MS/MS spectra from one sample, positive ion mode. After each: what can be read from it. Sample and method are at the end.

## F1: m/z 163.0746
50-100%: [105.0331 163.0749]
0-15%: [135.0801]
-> C10H11O2+; most likely C10H10O2 as [M+H]+. No structure assigned. Elutes at 642 s.
Fragment ions: 105.0331: C7H5O+ (loss of C3H6O) | 163.0749: C10H11O2+ precursor
Chance of each structure for C10H10O2 [M+H]+: Allyl benzoate, C=CCOC(=O)c1ccccc1: 35% | 3-methyl-2,4-benzodioxepine, CC1OC=c2ccccc2=CO1: 12% | Benzoylacetone, CC(=O)CC(=O)c1ccccc1: 11% | not listed: 42%

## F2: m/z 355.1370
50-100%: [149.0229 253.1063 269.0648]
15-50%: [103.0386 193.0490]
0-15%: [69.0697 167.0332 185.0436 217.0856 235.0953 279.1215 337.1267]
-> C17H23O8+; most likely C17H22O8 as [M+H]+. No structure assigned. Class: Benzene and substituted derivatives. Elutes at 631 s.
Fragment ions: 103.0386: C4H7O3+ | 149.0229: C8H5O3+ | 167.0332: C8H7O4+ | 193.0490: C10H9O4+ | 217.0856: C13H13O3+ | 253.1063: C13H17O5+ | 269.0648: C12H13O7+ (loss of C5H10O) | 279.1215: C15H19O5+ (loss of C2H4O3) | 337.1267: C17H21O7+ (loss of H2O)

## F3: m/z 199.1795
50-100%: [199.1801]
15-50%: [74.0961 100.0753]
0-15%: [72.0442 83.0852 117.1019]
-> C11H23N2O+; most likely C11H22N2O as [M+H]+. No structure assigned. Class: Organic carbonic acids and derivatives. Elutes at 655 s.
Fragment ions: 74.0961: C4H12N+ | 100.0753: C5H10NO+ (loss of C6H13N) | 117.1019: C5H13N2O+ (loss of C6H10) | 199.1801: C11H23N2O+ precursor
Chance of each structure for C11H22N2O [M+H]+: 3-cyclohexyl-1,1-diethylurea, CCN(CC)C(=O)NC1CCCCC1: 20% | not listed: 80%

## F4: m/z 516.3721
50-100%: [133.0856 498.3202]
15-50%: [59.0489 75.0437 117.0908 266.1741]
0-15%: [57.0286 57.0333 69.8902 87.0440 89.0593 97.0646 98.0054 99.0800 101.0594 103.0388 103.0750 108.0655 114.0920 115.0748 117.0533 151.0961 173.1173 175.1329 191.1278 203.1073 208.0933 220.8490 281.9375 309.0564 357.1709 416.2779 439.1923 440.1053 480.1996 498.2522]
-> The ion is C24H54NO10+. Elutes at 638 s.
Fragment ions: 57.0333: C3H5O+ | 59.0489: C3H7O+ | 75.0437: C3H7O2+ | 87.0440: C4H7O2+ | 89.0593: C4H9O2+ | 99.0800: C6H11O+ | 103.0388: C4H7O3+ | 103.0750: C5H11O2+ | 115.0748: C6H11O2+ | 117.0908: C6H13O2+ | 133.0856: C6H13O3+ | 173.1173: C9H17O3+ | 175.1329: C9H19O3+ | 191.1278: C9H19O4+ | 266.1741: C15H24NO3+

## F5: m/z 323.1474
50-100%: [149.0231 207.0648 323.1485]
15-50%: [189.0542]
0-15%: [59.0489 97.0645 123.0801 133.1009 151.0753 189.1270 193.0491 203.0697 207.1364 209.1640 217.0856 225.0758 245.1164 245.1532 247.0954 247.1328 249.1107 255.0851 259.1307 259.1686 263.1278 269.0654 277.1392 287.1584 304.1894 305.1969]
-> The ion is C17H23O6+. Class: Benzene and substituted derivatives. Elutes at 625 s.
Fragment ions: 149.0231: C8H5O3+ | 189.0542: C11H9O3+ | 203.0697: C12H11O3+ | 207.0648: C11H11O4+ | 247.0954: C14H15O4+ (loss of C3H8O2) | 323.1485: C17H23O6+ precursor

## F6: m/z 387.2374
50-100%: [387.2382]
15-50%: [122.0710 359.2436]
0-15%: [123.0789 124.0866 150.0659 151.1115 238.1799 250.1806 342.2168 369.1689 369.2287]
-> Best ion formula, uncertain: C21H31N4O3+. Elutes at 640 s.
Fragment ions: 122.0710: C6H8N3+ | 124.0866: C6H10N3+ | 151.1115: C10H15O+ | 359.2436: C20H31N4O2+ (loss of CO) | 387.2382: C21H31N4O3+ precursor

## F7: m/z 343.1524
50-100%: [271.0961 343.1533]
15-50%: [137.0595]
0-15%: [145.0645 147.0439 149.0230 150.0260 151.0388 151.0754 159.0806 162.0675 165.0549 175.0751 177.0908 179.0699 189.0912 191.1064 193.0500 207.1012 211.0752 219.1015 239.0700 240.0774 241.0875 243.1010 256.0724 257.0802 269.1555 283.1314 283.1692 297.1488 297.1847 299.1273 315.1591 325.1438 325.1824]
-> The ion is C20H23O5+. Elutes at 647 s.
Fragment ions: 137.0595: C8H9O2+ | 145.0645: C10H9O+ | 177.0908: C11H13O2+ | 207.1012: C12H15O3+ | 239.0700: C15H11O3+ | 271.0961: C16H15O4+ (loss of C4H8O) | 343.1533: C20H23O5+ precursor

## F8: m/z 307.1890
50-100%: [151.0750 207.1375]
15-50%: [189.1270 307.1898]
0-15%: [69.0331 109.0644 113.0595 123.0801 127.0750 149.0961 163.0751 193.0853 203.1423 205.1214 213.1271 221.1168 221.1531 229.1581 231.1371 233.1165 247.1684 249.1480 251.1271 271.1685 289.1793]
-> The ion is C18H27O4+. Elutes at 632 s.
Fragment ions: 123.0801: C8H11O+ | 151.0750: C9H11O2+ | 189.1270: C13H17O+ | 207.1375: C13H19O2+ | 231.1371: C15H19O2+ (loss of C3H8O2) | 233.1165: C14H17O3+ (loss of C4H10O) | 249.1480: C15H21O3+ (loss of C3H6O) | 251.1271: C14H19O4+ (loss of C4H8) | 289.1793: C18H25O3+ (loss of H2O) | 307.1898: C18H27O4+ precursor

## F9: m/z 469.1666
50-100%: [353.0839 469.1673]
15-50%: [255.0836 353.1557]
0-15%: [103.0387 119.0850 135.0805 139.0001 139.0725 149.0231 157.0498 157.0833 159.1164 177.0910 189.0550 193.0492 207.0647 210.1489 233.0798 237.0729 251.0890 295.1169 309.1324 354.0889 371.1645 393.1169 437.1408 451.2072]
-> C20H30NaO11+; most likely C20H30O11 as [M+Na]+. No structure assigned. Class: Carboxylic acids and derivatives. Elutes at 637 s.
Fragment ions: 139.0001: C4H4NaO4+ | 157.0833: C6H14NaO3+ | 193.0492: C10H9O4+ | 237.0729: C10H14NaO5+ | 255.0836: C10H16NaO6+ | 295.1169: C15H19O6+ | 353.0839: C14H18NaO9+ | 353.1557: C16H26NaO7+ | 469.1673: C20H30NaO11+ precursor

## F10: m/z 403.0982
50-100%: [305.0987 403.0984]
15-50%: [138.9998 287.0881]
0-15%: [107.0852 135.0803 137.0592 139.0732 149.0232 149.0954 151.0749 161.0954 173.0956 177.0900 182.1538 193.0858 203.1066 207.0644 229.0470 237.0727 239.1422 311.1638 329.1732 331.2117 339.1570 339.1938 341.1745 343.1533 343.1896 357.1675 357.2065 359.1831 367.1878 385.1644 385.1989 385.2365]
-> C18H20NaO9+; most likely C18H20O9 as [M+Na]+. No structure assigned. Class: Carboxylic acids and derivatives. Elutes at 633 s.
Fragment ions: 138.9998: C4H4NaO4+ | 207.0644: C11H11O4+ | 237.0727: C10H14NaO5+ | 287.0881: C14H16NaO5+ | 305.0987: C14H18NaO6+ (loss of C4H2O3) | 403.0984: C18H20NaO9+ precursor

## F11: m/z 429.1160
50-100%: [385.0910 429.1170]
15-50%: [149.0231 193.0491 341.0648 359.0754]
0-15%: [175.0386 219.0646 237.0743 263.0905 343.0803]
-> The ion is C22H21O9+. Elutes at 656 s.
Fragment ions: 149.0231: C8H5O3+ | 175.0386: C10H7O3+ | 193.0491: C10H9O4+ | 341.0648: C18H13O7+ (loss of C4H8O2) | 359.0754: C18H15O8+ (loss of C4H6O) | 385.0910: C20H17O8+ (loss of C2H4O) | 429.1170: C22H21O9+ precursor

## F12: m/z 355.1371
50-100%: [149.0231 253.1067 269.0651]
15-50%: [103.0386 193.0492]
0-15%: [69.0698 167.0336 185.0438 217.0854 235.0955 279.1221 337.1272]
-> C17H23O8+; most likely C17H22O8 as [M+H]+. No structure assigned. Elutes at 630 s.
Fragment ions: 103.0386: C4H7O3+ | 149.0231: C8H5O3+ | 167.0336: C8H7O4+ | 193.0492: C10H9O4+ | 253.1067: C13H17O5+ | 269.0651: C12H13O7+ (loss of C5H10O) | 279.1221: C15H19O5+ (loss of C2H4O3) | 337.1272: C17H21O7+ (loss of H2O)

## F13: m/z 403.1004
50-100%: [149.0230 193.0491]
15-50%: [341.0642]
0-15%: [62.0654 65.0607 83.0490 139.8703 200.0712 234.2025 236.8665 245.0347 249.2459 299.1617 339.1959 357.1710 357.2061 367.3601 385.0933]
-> C20H19O9+; most likely C20H18O9 as [M+H]+. No structure assigned. Elutes at 649 s.
Fragment ions: 149.0230: C8H5O3+ | 193.0491: C10H9O4+ | 341.0642: C18H13O7+ (loss of C2H6O2)
Chance of each structure for C20H18O9 [M+H]+: O=C(O)c1ccc(C(=O)OCCOC(=O)c2ccc(C(=O)OCCO)cc2)cc1: 25% | O=C(O)c1ccccc1C(=O)OCCOCCOC(=O)c1ccccc1C(=O)O: 5% | O=C(O)c1ccccc1C(=O)OCCOC(=O)c1ccccc1C(=O)OCCO (in silico): 3% | not listed: 67%

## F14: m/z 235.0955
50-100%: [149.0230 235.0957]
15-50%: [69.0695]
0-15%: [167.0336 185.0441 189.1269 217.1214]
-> The ion is C13H15O4+. Elutes at 653 s.
Fragment ions: 69.0695: C5H9+ | 149.0230: C8H5O3+ (loss of C5H10O) | 167.0336: C8H7O4+ (loss of C5H8) | 235.0957: C13H15O4+ precursor

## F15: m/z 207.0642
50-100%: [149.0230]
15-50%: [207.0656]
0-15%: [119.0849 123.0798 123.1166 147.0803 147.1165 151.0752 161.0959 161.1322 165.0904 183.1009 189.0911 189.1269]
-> The ion is C11H11O4+. Class: Benzene and substituted derivatives. Elutes at 624 s.
Fragment ions: 149.0230: C8H5O3+ (loss of C3H6O) | 207.0656: C11H11O4+ precursor
Chance of each structure for C11H10O4 [M+H]+: 2-prop-2-enoxycarbonylbenzoic acid, C=CCOC(=O)c1ccccc1C(=O)O: 15% | not listed: 85%

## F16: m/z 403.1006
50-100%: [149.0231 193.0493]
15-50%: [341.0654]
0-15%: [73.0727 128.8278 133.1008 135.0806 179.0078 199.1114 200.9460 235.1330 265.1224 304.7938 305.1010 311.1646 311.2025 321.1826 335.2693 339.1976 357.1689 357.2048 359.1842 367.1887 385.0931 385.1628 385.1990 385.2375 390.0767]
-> C20H19O9+; most likely C20H18O9 as [M+H]+. No structure assigned. Elutes at 648 s.
Fragment ions: 135.0806: C9H11O+ | 149.0231: C8H5O3+ | 193.0493: C10H9O4+ | 341.0654: C18H13O7+ (loss of C2H6O2)
Chance of each structure for C20H18O9 [M+H]+: O=C(O)c1ccc(C(=O)OCCOC(=O)c2ccc(C(=O)OCCO)cc2)cc1: 25% | O=C(O)c1ccccc1C(=O)OCCOCCOC(=O)c1ccccc1C(=O)O: 5% | O=C(O)c1ccccc1C(=O)OCCOC(=O)c1ccccc1C(=O)OCCO (in silico): 3% | not listed: 67%

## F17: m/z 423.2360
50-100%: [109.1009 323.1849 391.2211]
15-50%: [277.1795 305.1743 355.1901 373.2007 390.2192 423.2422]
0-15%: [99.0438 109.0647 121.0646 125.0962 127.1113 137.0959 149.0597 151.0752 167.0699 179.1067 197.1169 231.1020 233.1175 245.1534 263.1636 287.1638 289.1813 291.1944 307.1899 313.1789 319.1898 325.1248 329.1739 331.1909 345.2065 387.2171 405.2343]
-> The ion is C23H35O7+. Elutes at 637 s.
Fragment ions: 99.0438: C5H7O2+ | 109.0647: C7H9O+ | 109.1009: C8H13+ | 121.0646: C8H9O+ | 127.1113: C8H15O+ | 149.0597: C9H9O2+ | 151.0752: C9H11O2+ | 167.0699: C9H11O3+ | 179.1067: C11H15O2+ | 263.1636: C16H23O3+ | 277.1795: C17H25O3+ | 287.1638: C18H23O3+ | 305.1743: C18H25O4+ | 307.1899: C18H27O4+ | 319.1898: C19H27O4+ | 323.1849: C18H27O5+ | 329.1739: C20H25O4+ (loss of C3H10O3) | 355.1901: C22H27O4+ (loss of CH8O3) | 373.2007: C22H29O5+ (loss of CH6O2)

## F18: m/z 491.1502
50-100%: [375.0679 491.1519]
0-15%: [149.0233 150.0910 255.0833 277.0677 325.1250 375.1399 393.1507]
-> C22H28NaO11+; most likely C22H28O11 as [M+Na]+. No structure assigned. Elutes at 651 s.
Fragment ions: 277.0677: C12H14NaO6+ | 375.0679: C16H16NaO9+ | 375.1399: C18H24NaO7+ | 393.1507: C18H26NaO8+ (loss of C4H2O3) | 491.1519: C22H28NaO11+ precursor

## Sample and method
Source given for the study: environmental samples
Instrument: LTQ Orbitrap Elite
Preparation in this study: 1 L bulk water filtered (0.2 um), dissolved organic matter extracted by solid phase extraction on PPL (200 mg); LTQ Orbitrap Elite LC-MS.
Run details: extract: solid phase extraction, PPL 200 mg; material: bulk seawater dissolved organic matter
Project: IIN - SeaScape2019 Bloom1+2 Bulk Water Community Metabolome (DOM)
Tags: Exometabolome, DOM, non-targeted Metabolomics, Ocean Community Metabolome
